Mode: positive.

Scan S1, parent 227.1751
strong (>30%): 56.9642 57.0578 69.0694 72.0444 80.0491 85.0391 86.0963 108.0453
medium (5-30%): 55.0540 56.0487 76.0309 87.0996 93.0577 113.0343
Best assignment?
Likely formula C12H22N2O2 ([M+H]+, ion C12H23N2O2+). Likely class: Carboxylic acids and derivatives. Observed at 5.0 min.
Assigned peaks: 55.0540 C4H7+; 56.0487 C3H6N+; 69.0694 C5H9+; 72.0444 C3H6NO+; 76.0309 C6H4+•; 80.0491 C5H6N+; 85.0391 C3H5N2O+; 86.0963 C5H12N+; 93.0577 C6H7N+•; 113.0343 C4H5N2O2+

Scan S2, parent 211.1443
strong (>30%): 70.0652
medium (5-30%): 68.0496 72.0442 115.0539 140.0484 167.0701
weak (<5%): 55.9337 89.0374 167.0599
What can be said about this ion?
Composition C11H19N2O2+; not identified further. Likely class: Carboxylic acids and derivatives. Observed at 3.4 min.
Structure candidates for C11H18N2O2 [M+H]+, most likely first: Cyclo(proline-leucine), CC(C)CC1NC(=O)C2CCCN2C1=O: 22%; not listed: 78%
Assigned peaks: 68.0496 C4H6N+; 70.0652 C4H8N+; 72.0442 C3H6NO+; 115.0539 C9H7+ (C2H12N2O2 lost)

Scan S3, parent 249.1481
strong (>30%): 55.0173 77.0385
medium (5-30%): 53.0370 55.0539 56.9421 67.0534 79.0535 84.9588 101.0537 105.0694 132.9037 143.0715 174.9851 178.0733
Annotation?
Composition C15H21O3+; not identified further. Observed at 6.8 min.
Assigned peaks: 55.0173 C3H3O+; 55.0539 C4H7+; 67.0534 C5H7+; 77.0385 C6H5+; 79.0535 C6H7+; 105.0694 C8H9+

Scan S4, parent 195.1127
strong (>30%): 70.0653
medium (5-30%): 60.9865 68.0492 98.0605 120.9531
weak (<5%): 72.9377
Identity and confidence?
Composition C10H15N2O2+; not identified further. Observed at 1.9 min.
Assigned peaks: 68.0492 C4H6N+; 70.0653 C4H8N+; 98.0605 C5H8NO+ (C5H7NO lost)

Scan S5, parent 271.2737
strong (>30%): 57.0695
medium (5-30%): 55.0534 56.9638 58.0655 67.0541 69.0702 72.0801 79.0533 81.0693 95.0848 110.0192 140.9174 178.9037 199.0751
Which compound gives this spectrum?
Likely formula C16H34N2O ([M+H]+, ion C16H35N2O+). Observed at 7.8 min.
Assigned peaks: 55.0534 C4H7+; 57.0695 C4H9+; 58.0655 C3H8N+; 67.0541 C5H7+; 69.0702 C5H9+; 72.0801 C4H10N+; 79.0533 C6H7+; 81.0693 C6H9+; 95.0848 C7H11+

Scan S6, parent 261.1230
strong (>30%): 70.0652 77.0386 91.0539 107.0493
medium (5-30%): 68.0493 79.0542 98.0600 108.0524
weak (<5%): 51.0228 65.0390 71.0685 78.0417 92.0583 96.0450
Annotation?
cyclo(tyrosyl-prolyl), O=C1NC(Cc2ccc(O)cc2)C(=O)N2CCCC12 or a close isomer (C14H16N2O3, [M+H]+). Observed at 2.4 min.
Structure candidates for C14H16N2O3 [M+H]+, most likely first: cyclo(tyrosyl-prolyl), O=C1NC(Cc2ccc(O)cc2)C(=O)N2CCCC12: 92%; not listed: 8%
Assigned peaks: 51.0228 C4H3+; 65.0390 C5H5+; 68.0493 C4H6N+; 70.0652 C4H8N+; 77.0386 C6H5+; 79.0542 C6H7+; 91.0539 C7H7+; 96.0450 C5H6NO+; 98.0600 C5H8NO+; 107.0493 C7H7O+

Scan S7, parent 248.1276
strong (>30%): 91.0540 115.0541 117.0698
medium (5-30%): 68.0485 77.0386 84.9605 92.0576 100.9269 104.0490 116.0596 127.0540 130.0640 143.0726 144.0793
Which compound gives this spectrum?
Likely formula C14H17NO3 ([M+H]+, ion C14H18NO3+). Observed at 5.6 min.
Assigned peaks: 68.0485 C4H6N+; 77.0386 C6H5+; 91.0540 C7H7+; 104.0490 C7H6N+; 115.0541 C9H7+; 117.0698 C9H9+; 127.0540 C10H7+; 130.0640 C9H8N+; 143.0726 C10H9N+•

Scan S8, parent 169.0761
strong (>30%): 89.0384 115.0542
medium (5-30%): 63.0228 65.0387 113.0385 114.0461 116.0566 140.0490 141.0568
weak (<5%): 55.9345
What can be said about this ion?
[M+H]+ of C11H8N2. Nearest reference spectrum Norharman, c1ccc2c(c1)[nH]c1cnccc12; the fit is partial, so an isomer is as likely. Observed at 3.1 min.
Assigned peaks: 63.0228 C5H3+; 89.0384 C7H5+ (C4H4N2 lost); 114.0461 C9H6+•; 115.0542 C9H7+ (C2H2N2 lost); 140.0490 C10H6N+ (CH3N lost)

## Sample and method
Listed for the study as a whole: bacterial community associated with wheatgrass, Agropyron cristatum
MS platform: Agilent iFunnel 6550 Q-ToF LC/MS System
Study design: Time-course study of the metabolic stability of control and wheatgrass-associated mixed microbial cultures.
Material: mixed microbial culture
Title: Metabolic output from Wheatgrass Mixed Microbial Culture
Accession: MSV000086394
